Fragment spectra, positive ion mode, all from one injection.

add_spectrum(Spectrum="S1", SelectedIonMz=369.3494, Charge="1+", Mz=[95.0850, 109.1009, 121.1009, 123.1166, 135.1166, 147.1166, 149.1321, 161.1321, 163.1478, 175.1478, 189.1635, 203.1792, 215.1789, 219.2103, 229.1946, 233.2261, 243.2102, 257.2259, 259.2415, 273.2574, 287.2729, 369.3507], height=[4, 6, 3, 4, 10, 13, 6, 13, 3, 7, 4, 4, 5, 3, 3, 4, 6, 5, 5, 4, 4, 100], assignment=["C7H11+", "C8H13+", "C9H13+", "C9H15+", "C10H15+", "C11H15+", "C11H17+", "C12H17+", "C12H19+", "C13H19+", "C14H21+", "C15H23+", "C16H23+", "C16H27+", "C17H25+", "C17H29+", "C18H27+", "C19H29+", "C19H31+", "C20H33+ (C7H12 lost)", "C21H35+ (C6H10 lost)", "C27H45+ precursor"])
Annotation: Ion formula C27H45+; adduct and structure open. Likely class: Steroids and steroid derivatives. Confidence 1.00. RT 28.4 min.

add_spectrum(Spectrum="S2", SelectedIonMz=892.8280, Charge="1+", Mz=[95.0851, 97.1008, 109.1009, 111.1165, 121.1009, 123.1166, 135.1166, 137.1324, 149.1323, 151.1480, 247.2421, 253.2519, 265.2523, 267.2679, 341.3045, 577.5187, 579.5347, 591.5339, 593.5496, 605.5492, 607.5673, 619.5647], height=[24, 13, 18, 9, 8, 12, 8, 6, 4, 4, 5, 7, 15, 7, 3, 14, 8, 100, 98, 89, 4, 25], assignment=["C7H11+", "C7H13+", "C8H13+", "C8H15+", "C9H13+", "C9H15+", "C10H15+", "C10H17+", "", "", "C18H31+", "C17H33O+", "C18H33O+", "C18H35O+", "", "C37H69O4+", "C37H71O4+", "C38H71O4+", "C38H73O4+", "C39H73O4+", "", "C40H75O4+"])
Annotation: Level 3: TG 53:1 | C56H106O6 | [M+NH4]+. Sum composition; the individual chains are not resolved. RT 28.5 min.

add_spectrum(Spectrum="S3", SelectedIonMz=369.3495, Charge="1+", Mz=[95.0851, 109.1009, 121.1008, 123.1166, 135.1166, 147.1166, 149.1322, 161.1321, 163.1478, 175.1478, 189.1635, 203.1791, 215.1790, 229.1946, 233.2261, 243.2103, 247.2416, 257.2259, 259.2412, 273.2573, 287.2728, 369.3506], height=[4, 6, 3, 4, 10, 13, 6, 14, 3, 6, 5, 4, 5, 3, 4, 5, 3, 5, 5, 3, 4, 100], assignment=["C7H11+", "C8H13+", "C9H13+", "C9H15+", "C10H15+", "C11H15+", "C11H17+", "C12H17+", "C12H19+", "C13H19+", "C14H21+", "C15H23+", "C16H23+", "C17H25+", "C17H29+", "C18H27+", "C18H31+", "C19H29+", "C19H31+", "C20H33+ (C7H12 lost)", "C21H35+ (C6H10 lost)", "C27H45+ precursor"])
Annotation: Ion formula C27H45+; adduct and structure open. Likely class: Steroids and steroid derivatives. Confidence 1.00. RT 28.5 min.

add_spectrum(Spectrum="S4", SelectedIonMz=673.5850, Charge="1+", Mz=[95.0850, 109.1008, 121.1008, 123.1165, 133.1008, 135.1166, 147.1163, 149.1322, 161.1323, 175.1479, 189.1640, 201.1636, 215.1782, 229.1951, 233.2254, 243.2102, 257.2258, 259.2404, 287.2727, 305.2444, 369.3506, 673.5882], height=[3, 5, 3, 2, 2, 6, 8, 5, 10, 5, 2, 2, 2, 2, 2, 4, 3, 2, 2, 100, 29, 88], assignment=["", "C8H13+", "", "", "", "C10H15+", "C11H15+", "C11H17+", "C12H17+", "C13H19+", "", "", "", "", "", "", "", "", "", "C18H34NaO2+", "C27H45+", "C45H78NaO2+ precursor"])
Annotation: Likely formula C45H78O2 ([M+Na]+, ion C45H78NaO2+). Likely class: Steroids and steroid derivatives. Confidence 0.97. RT 28.8 min.

add_spectrum(Spectrum="S5", SelectedIonMz=909.7830, Charge="1+", Mz=[95.0851, 97.1008, 109.1008, 121.1010, 135.1167, 247.2412, 265.2521, 267.2682, 305.2454, 577.5185, 599.5008, 603.5345, 604.5368, 605.5493, 606.5532, 625.5161, 626.5196, 627.5316, 628.5352, 631.5647, 653.5475, 909.7870], height=[1, 1, 1, 1, 1, 1, 2, 1, 1, 1, 1, 9, 3, 17, 6, 11, 3, 18, 6, 1, 2, 100], assignment=["C7H11+", "C7H13+", "C8H13+", "", "C10H15+", "", "C18H33O+", "", "", "C37H69O4+", "", "C39H71O4+", "", "C39H73O4+", "", "C39H70NaO4+", "", "", "", "", "C41H74NaO4+", "C57H106NaO6+ precursor"])
Annotation: Likely formula C57H106O6 ([M+Na]+, ion C57H106NaO6+). Likely class: Glycerolipids. Confidence 0.96. RT 28.3 min.

add_spectrum(Spectrum="S6", SelectedIonMz=890.8116, Charge="1+", Mz=[95.0851, 97.1008, 109.1009, 111.1165, 121.1009, 123.1165, 135.1166, 137.1321, 149.1322, 151.1481, 247.2416, 253.2520, 265.2521, 327.2883, 339.2887, 577.5184, 589.5180, 591.5336, 593.5469, 603.5339, 605.5488, 617.5488], height=[10, 6, 8, 4, 6, 4, 6, 2, 4, 2, 5, 4, 16, 2, 3, 10, 7, 100, 2, 50, 4, 10], assignment=["C7H11+", "C7H13+", "C8H13+", "", "C9H13+", "C9H15+", "C10H15+", "", "", "", "C18H31+", "", "C18H33O+", "", "", "C37H69O4+", "C38H69O4+", "C38H71O4+", "", "C39H71O4+", "C39H73O4+", "C40H73O4+"])
Annotation: [M+NH4]+ of TG 53:2, C56H104O6 (rule-based lipid annotation). RT 28.1 min.

add_spectrum(Spectrum="S7", SelectedIonMz=369.3493, Charge="1+", Mz=[95.0851, 109.1009, 121.1009, 123.1166, 135.1166, 147.1166, 149.1322, 161.1322, 163.1478, 175.1478, 189.1635, 201.1635, 203.1791, 215.1790, 229.1947, 233.2261, 243.2103, 257.2259, 259.2413, 273.2573, 287.2728, 369.3507], height=[7, 9, 4, 5, 14, 20, 9, 21, 5, 10, 7, 4, 6, 8, 4, 5, 8, 6, 7, 5, 5, 100], assignment=["C7H11+", "C8H13+", "C9H13+", "C9H15+", "C10H15+", "C11H15+", "C11H17+", "C12H17+", "C12H19+", "C13H19+", "C14H21+", "C15H21+", "C15H23+", "C16H23+", "C17H25+", "C17H29+", "C18H27+", "C19H29+", "C19H31+", "C20H33+ (C7H12 lost)", "C21H35+ (C6H10 lost)", "C27H45+ precursor"])
Annotation: Ion formula C27H45+; adduct and structure open. Likely class: Steroids and steroid derivatives. Confidence 1.00. RT 28.1 min.

add_spectrum(Spectrum="S8", SelectedIonMz=917.8223, Charge="1+", Mz=[95.0851, 97.1007, 109.1009, 111.1167, 121.1009, 123.1161, 135.1165, 149.1321, 247.2409, 265.2518, 266.2560, 279.2704, 590.5301, 592.5475, 602.5215, 603.5351, 604.5367, 617.5488, 618.5535, 620.5664, 630.5552, 632.5695], height=[18, 8, 13, 7, 9, 7, 12, 7, 6, 20, 6, 5, 6, 6, 6, 20, 44, 44, 100, 9, 10, 5], assignment=["C7H11+", "C7H13+", "C8H13+", "C8H15+", "C9H13+", "C9H15+", "C10H15+", "C11H17+", "C18H31+", "C18H33O+", "", "", "", "", "", "C39H71O4+", "", "C40H73O4+", "", "", "", ""])
Annotation: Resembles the [M+NH4]+ spectrum of TG 53:3 (m/z 888.8015); the precursor differs by +CH3N. So [M+NH4]+ of C57H105NO6. The scaffold is a hypothesis. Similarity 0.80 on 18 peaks. RT 28.0 min.

add_spectrum(Spectrum="S9", SelectedIonMz=883.7680, Charge="1+", Mz=[95.0851, 97.1009, 109.1009, 123.1165, 239.2365, 265.2524, 267.2676, 577.5190, 578.5225, 579.5344, 580.5372, 599.5010, 600.5045, 601.5159, 602.5189, 605.5496, 606.5536, 627.5320, 628.5357, 883.7717], height=[1, 1, 1, 1, 1, 1, 1, 10, 3, 11, 3, 11, 3, 9, 2, 11, 3, 11, 3, 100], assignment=["C7H11+", "C7H13+", "C8H13+", "C9H15+", "C16H31O+", "C18H33O+", "C18H35O+", "C37H69O4+", "", "C37H71O4+", "", "C37H68NaO4+", "", "", "", "C39H73O4+", "", "C39H72NaO4+", "", "C55H104NaO6+ precursor"])
Annotation: Likely formula C55H104O6 ([M+Na]+, ion C55H104NaO6+). Likely class: Glycerolipids. Confidence 0.99. RT 28.4 min.

add_spectrum(Spectrum="S10", SelectedIonMz=902.8123, Charge="1+", Mz=[93.0694, 95.0851, 97.1007, 107.0852, 109.1008, 111.1166, 121.1009, 123.1166, 135.1166, 137.1322, 149.1321, 163.1477, 247.2417, 263.2364, 265.2522, 339.2891, 341.3044, 577.5187, 601.5186, 603.5340, 605.5489, 629.5481], height=[3, 13, 6, 3, 11, 4, 8, 7, 8, 3, 5, 3, 6, 6, 17, 7, 4, 4, 37, 100, 39, 5], assignment=["", "C7H11+", "C7H13+", "", "C8H13+", "", "C9H13+", "C9H15+", "C10H15+", "", "C11H17+", "", "C18H31+", "C18H31O+", "C18H33O+", "C21H39O3+", "", "C37H69O4+", "C39H69O4+", "C39H71O4+", "C39H73O4+", "C41H73O4+"])
Annotation: triacylglycerol; TG 54:3; C57H104O6; [M+NH4]+. RT 28.1 min.

add_spectrum(Spectrum="S11", SelectedIonMz=369.3491, Charge="1+", Mz=[95.0851, 109.1009, 121.1009, 123.1166, 135.1167, 147.1166, 149.1322, 161.1322, 163.1479, 175.1478, 189.1636, 201.1637, 203.1792, 215.1790, 229.1946, 233.2262, 243.2103, 257.2260, 259.2415, 273.2574, 287.2728, 369.3508], height=[4, 6, 3, 4, 10, 13, 6, 14, 3, 6, 5, 3, 4, 5, 3, 4, 6, 5, 5, 3, 4, 100], assignment=["C7H11+", "C8H13+", "C9H13+", "C9H15+", "C10H15+", "C11H15+", "C11H17+", "C12H17+", "C12H19+", "C13H19+", "C14H21+", "C15H21+", "C15H23+", "C16H23+", "C17H25+", "C17H29+", "C18H27+", "C19H29+", "C19H31+", "C20H33+ (C7H12 lost)", "C21H35+ (C6H10 lost)", "C27H45+ precursor"])
Annotation: Ion formula C27H45+; adduct and structure open. Likely class: Steroids and steroid derivatives. Confidence 1.00. RT 28.2 min.

add_spectrum(Spectrum="S12", SelectedIonMz=906.8436, Charge="1+", Mz=[95.0851, 97.1007, 109.1008, 111.1164, 121.1009, 123.1165, 135.1166, 137.1322, 247.2418, 265.2521, 267.2675, 341.3040, 577.5177, 601.5192, 602.5187, 603.5352, 605.5486, 607.5648, 623.4992, 624.5032, 625.5158, 633.5793], height=[12, 8, 9, 5, 4, 6, 5, 4, 3, 10, 6, 3, 11, 5, 3, 3, 100, 60, 6, 3, 4, 13], assignment=["C7H11+", "C7H13+", "C8H13+", "C8H15+", "C9H13+", "C9H15+", "C10H15+", "", "", "C18H33O+", "C18H35O+", "", "C37H69O4+", "", "", "", "C39H73O4+", "C39H75O4+", "", "", "", "C41H77O4+"])
Annotation: Level 3: TG 54:1 | C57H108O6 | [M+NH4]+. Only the total of carbons and double bonds is known. RT 28.9 min.

add_spectrum(Spectrum="S13", SelectedIonMz=878.8128, Charge="1+", Mz=[95.0852, 97.1008, 109.1004, 121.1009, 123.1160, 173.0905, 218.8754, 239.2356, 265.2515, 297.2876, 380.9219, 396.7006, 450.8069, 575.4990, 577.5184, 579.5333, 587.9622, 597.4925, 605.5484, 619.9576, 623.5046, 824.8867], height=[18, 7, 14, 6, 6, 4, 4, 8, 14, 4, 4, 4, 3, 6, 100, 92, 4, 5, 92, 4, 4, 3], assignment=["C7H11+", "C7H13+", "C8H13+", "C9H13+", "C9H15+", "", "", "C16H31O+", "C18H33O+", "", "", "", "", "", "C37H69O4+", "C37H71O4+", "", "", "C39H73O4+", "", "", ""])
Annotation: Level 3: TG 52:1 | C55H104O6 | [M+NH4]+. RT 28.3 min.

add_spectrum(Spectrum="S14", SelectedIonMz=928.8265, Charge="1+", Mz=[93.0695, 95.0851, 97.1007, 107.0852, 109.1008, 121.1009, 123.1166, 135.1166, 149.1322, 163.1478, 265.2519, 289.2520, 339.2892, 341.3043, 577.5178, 601.5187, 603.5342, 605.5490, 627.5340, 629.5487, 631.5652, 655.5651], height=[12, 29, 11, 9, 20, 20, 13, 16, 9, 11, 19, 18, 10, 7, 9, 13, 24, 72, 70, 100, 24, 9], assignment=["C7H9+", "C7H11+", "C7H13+", "C8H11+", "C8H13+", "C9H13+", "C9H15+", "C10H15+", "C11H17+", "C12H19+", "C18H33O+", "C20H33O+", "C21H39O3+", "C21H41O3+", "C37H69O4+", "C39H69O4+", "C39H71O4+", "C39H73O4+", "C41H71O4+", "C41H73O4+", "C41H75O4+", "C43H75O4+"])
Annotation: [M+NH4]+ of TG 56:4, C59H106O6 (rule-based lipid annotation). RT 28.0 min.

add_spectrum(Spectrum="S15", SelectedIonMz=878.8122, Charge="1+", Mz=[95.0851, 97.1007, 109.1008, 111.1165, 121.1008, 123.1166, 135.1166, 137.1322, 149.1322, 151.1478, 165.1630, 239.2364, 247.2413, 265.2520, 267.2679, 313.2733, 339.2894, 341.3045, 577.5181, 578.5259, 579.5335, 605.5487], height=[17, 9, 14, 5, 5, 8, 5, 5, 3, 3, 2, 9, 5, 14, 7, 3, 2, 3, 93, 2, 97, 100], assignment=["C7H11+", "C7H13+", "C8H13+", "C8H15+", "C9H13+", "C9H15+", "C10H15+", "C10H17+", "", "", "", "C16H31O+", "C18H31+", "C18H33O+", "C18H35O+", "", "", "", "C37H69O4+", "", "C37H71O4+", "C39H73O4+"])
Annotation: [M+NH4]+ of TG 52:1, C55H104O6 (rule-based lipid annotation). RT 28.4 min.

add_spectrum(Spectrum="S16", SelectedIonMz=243.2093, Charge="1+", Mz=[93.0695, 95.0851, 105.0695, 107.0852, 109.1009, 119.0852, 121.1009, 123.1166, 133.1010, 135.1167, 145.1010, 147.1166, 149.1322, 159.1165, 161.1322, 163.1479, 173.1322, 175.1478, 187.1479, 201.1635, 215.1789, 243.2103], height=[1, 4, 1, 3, 4, 1, 4, 1, 5, 10, 1, 12, 4, 2, 10, 1, 3, 1, 6, 2, 1, 100], assignment=["C7H9+", "C7H11+", "C8H9+", "C8H11+", "C8H13+", "C9H11+", "C9H13+", "C9H15+", "C10H13+", "C10H15+", "C11H13+ (C7H14 lost)", "C11H15+ (C7H12 lost)", "C11H17+ (C7H10 lost)", "C12H15+ (C6H12 lost)", "C12H17+ (C6H10 lost)", "C12H19+ (C6H8 lost)", "C13H17+ (C5H10 lost)", "C13H19+ (C5H8 lost)", "C14H19+ (C4H8 lost)", "C15H21+ (C3H6 lost)", "C16H23+ (C2H4 lost)", "C18H27+ precursor"])
Annotation: Ion formula C18H27+; adduct and structure open. Confidence 1.00. RT 28.2 min.

add_spectrum(Spectrum="S17", SelectedIonMz=369.3496, Charge="1+", Mz=[95.0851, 109.1009, 123.1167, 135.1167, 147.1166, 149.1322, 161.1322, 163.1479, 175.1477, 189.1637, 203.1792, 215.1790, 219.2107, 229.1947, 233.2262, 243.2103, 247.2416, 257.2261, 259.2415, 273.2571, 287.2728, 369.3507], height=[5, 5, 3, 10, 12, 6, 14, 3, 7, 5, 4, 5, 3, 3, 4, 5, 3, 5, 5, 3, 4, 100], assignment=["C7H11+", "C8H13+", "C9H15+", "C10H15+", "C11H15+", "C11H17+", "C12H17+", "C12H19+", "C13H19+", "C14H21+", "C15H23+", "C16H23+", "C16H27+", "C17H25+", "C17H29+", "C18H27+", "C18H31+", "C19H29+", "C19H31+", "C20H33+ (C7H12 lost)", "C21H35+ (C6H10 lost)", "C27H45+ precursor"])
Annotation: Ion formula C27H45+; adduct and structure open. Likely class: Steroids and steroid derivatives. Confidence 1.00. RT 28.9 min.

add_spectrum(Spectrum="S18", SelectedIonMz=904.8273, Charge="1+", Mz=[95.0850, 97.1006, 107.0857, 109.1009, 111.1167, 121.1010, 123.1166, 135.1165, 137.1319, 149.1323, 151.1480, 165.1624, 247.2416, 265.2522, 267.2680, 293.2823, 339.2874, 341.3024, 577.5181, 603.5339, 605.5493, 631.5660], height=[14, 7, 1, 9, 4, 7, 5, 7, 3, 4, 3, 2, 5, 18, 3, 3, 3, 2, 14, 45, 100, 13], assignment=["C7H11+", "C7H13+", "", "C8H13+", "C8H15+", "C9H13+", "C9H15+", "C10H15+", "", "", "", "", "C18H31+", "C18H33O+", "", "", "", "", "C37H69O4+", "C39H71O4+", "C39H73O4+", "C41H75O4+"])
Annotation: triacylglycerol; TG 54:2; C57H106O6; [M+NH4]+. Only the total of carbons and double bonds is known. RT 28.3 min.

add_spectrum(Spectrum="S19", SelectedIonMz=876.7964, Charge="1+", Mz=[93.0695, 95.0851, 97.1008, 109.1009, 111.1164, 121.1009, 123.1166, 135.1167, 137.1323, 149.1322, 151.1478, 165.1634, 239.2367, 247.2418, 265.2522, 313.2731, 339.2892, 575.5031, 577.5182, 579.5329, 603.5341, 605.5493], height=[1, 11, 5, 7, 3, 6, 5, 6, 2, 3, 2, 2, 5, 5, 15, 3, 4, 9, 100, 9, 60, 2], assignment=["", "C7H11+", "C7H13+", "C8H13+", "", "C9H13+", "C9H15+", "C10H15+", "", "", "", "", "C16H31O+", "C18H31+", "C18H33O+", "", "", "C37H67O4+", "C37H69O4+", "C37H71O4+", "C39H71O4+", ""])
Annotation: [M+NH4]+ of TG 52:2, C55H102O6 (rule-based lipid annotation). RT 28.1 min.

add_spectrum(Spectrum="S20", SelectedIonMz=906.8436, Charge="1+", Mz=[577.5137, 579.5957, 605.5490, 606.7261, 607.5621, 623.5006, 624.4916, 625.5462, 626.4932, 633.5827, 889.7627], height=[12, 3, 100, 3, 58, 6, 3, 8, 2, 13, 5], assignment=["", "", "C39H73O4+", "", "C39H75O4+", "", "", "", "", "C41H77O4+", ""])
Annotation: Lipid: TG 54:1 (C57H108O6, [M+NH4]+). RT 28.9 min.

add_spectrum(Spectrum="S21", SelectedIonMz=369.3492, Charge="1+", Mz=[95.0850, 109.1008, 121.1009, 123.1165, 135.1166, 147.1165, 149.1321, 161.1321, 163.1478, 175.1478, 189.1635, 203.1790, 215.1790, 219.2104, 229.1945, 233.2260, 243.2102, 257.2260, 259.2414, 273.2572, 287.2725, 369.3506], height=[4, 6, 3, 3, 10, 13, 6, 14, 3, 7, 4, 4, 5, 3, 3, 4, 6, 5, 5, 3, 4, 100], assignment=["C7H11+", "C8H13+", "C9H13+", "C9H15+", "C10H15+", "C11H15+", "C11H17+", "C12H17+", "C12H19+", "C13H19+", "C14H21+", "C15H23+", "C16H23+", "C16H27+", "C17H25+", "C17H29+", "C18H27+", "C19H29+", "C19H31+", "C20H33+ (C7H12 lost)", "C21H35+ (C6H10 lost)", "C27H45+ precursor"])
Annotation: Ion formula C27H45+; adduct and structure open. Likely class: Steroids and steroid derivatives. Confidence 1.00. RT 28.7 min.

add_spectrum(Spectrum="S22", SelectedIonMz=876.7960, Charge="1+", Mz=[95.0851, 97.1007, 107.0852, 109.1009, 111.1165, 121.1009, 123.1165, 135.1166, 137.1322, 149.1320, 239.2364, 247.2416, 265.2521, 313.2730, 339.2886, 575.5036, 576.5085, 577.5178, 578.5220, 579.5251, 602.5209, 603.5332], height=[11, 5, 2, 8, 4, 7, 4, 7, 3, 4, 5, 5, 16, 2, 3, 3, 4, 100, 3, 5, 3, 54], assignment=["C7H11+", "C7H13+", "", "C8H13+", "", "C9H13+", "C9H15+", "C10H15+", "", "C11H17+", "C16H31O+", "C18H31+", "C18H33O+", "", "", "", "", "C37H69O4+", "", "", "", "C39H71O4+"])
Annotation: Lipid: TG 52:2 (C55H102O6, [M+NH4]+). RT 28.9 min.

add_spectrum(Spectrum="S23", SelectedIonMz=904.8276, Charge="1+", Mz=[93.0695, 95.0850, 97.1007, 109.1009, 111.1165, 121.1009, 123.1166, 135.1166, 137.1321, 149.1323, 151.1478, 165.1631, 247.2416, 265.2522, 267.2679, 339.2892, 341.3043, 577.5175, 603.5341, 605.5489, 607.5655, 631.5656], height=[2, 10, 5, 8, 4, 6, 4, 6, 3, 3, 2, 2, 5, 15, 4, 3, 2, 4, 59, 100, 5, 5], assignment=["", "C7H11+", "C7H13+", "C8H13+", "", "C9H13+", "", "C10H15+", "", "", "", "", "C18H31+", "C18H33O+", "", "", "", "C37H69O4+", "C39H71O4+", "C39H73O4+", "C39H75O4+", "C41H75O4+"])
Annotation: triacylglycerol; TG 54:2; C57H106O6; [M+NH4]+. RT 28.4 min.

add_spectrum(Spectrum="S24", SelectedIonMz=902.8123, Charge="1+", Mz=[341.3461, 575.5011, 577.6068, 579.6422, 601.5549, 603.5203, 604.6201, 605.5502, 607.5941, 629.5388, 867.7578, 885.0584, 885.7966], height=[1, 1, 5, 2, 44, 100, 2, 33, 2, 7, 4, 2, 27], assignment=["", "", "", "", "C40H73O3+", "C38H69NO4+•", "", "C39H73O4+", "", "", "", "", ""])
Annotation: Ion formula C57H108NO6+; adduct and structure open. Likely class: Glycerolipids. Confidence 1.00. RT 28.1 min.

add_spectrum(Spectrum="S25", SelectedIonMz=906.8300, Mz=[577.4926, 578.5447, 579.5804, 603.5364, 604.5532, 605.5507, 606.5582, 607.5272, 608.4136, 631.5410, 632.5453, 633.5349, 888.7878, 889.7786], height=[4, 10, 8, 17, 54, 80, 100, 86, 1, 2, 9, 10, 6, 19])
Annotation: Not annotated. RT 28.3 min.

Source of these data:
Source: Homo sapiens
Instrument: LTQ Velos ETD
Study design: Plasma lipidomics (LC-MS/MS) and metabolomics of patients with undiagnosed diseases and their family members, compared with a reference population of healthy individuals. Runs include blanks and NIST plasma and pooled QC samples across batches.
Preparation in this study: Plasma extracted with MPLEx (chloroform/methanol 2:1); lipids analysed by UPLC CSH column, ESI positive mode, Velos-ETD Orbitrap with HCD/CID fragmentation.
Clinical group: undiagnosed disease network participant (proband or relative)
Material: blood plasma
Method: LC-MS/MS lipidomics, positive mode
Data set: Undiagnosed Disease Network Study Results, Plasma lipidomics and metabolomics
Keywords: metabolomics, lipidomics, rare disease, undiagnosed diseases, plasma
